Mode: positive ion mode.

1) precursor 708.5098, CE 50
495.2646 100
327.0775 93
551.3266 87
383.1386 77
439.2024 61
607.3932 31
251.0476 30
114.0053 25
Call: No confident match or formula. It comes off at 28 s.

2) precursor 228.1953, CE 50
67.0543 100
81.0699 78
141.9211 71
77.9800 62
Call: The ion is C13H26NO2+. (p = 0.99). It comes off at 28 s.

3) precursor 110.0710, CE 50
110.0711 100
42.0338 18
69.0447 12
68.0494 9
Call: Main product ions: 69.0447 C3H5N2+, 42.0338 C2H4N+. The ion is C5H8N3+. (p = 0.99). It comes off at 28 s.

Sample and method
Instrument: Thermo Orbitrap Exploris 240
Run type: blank
Title: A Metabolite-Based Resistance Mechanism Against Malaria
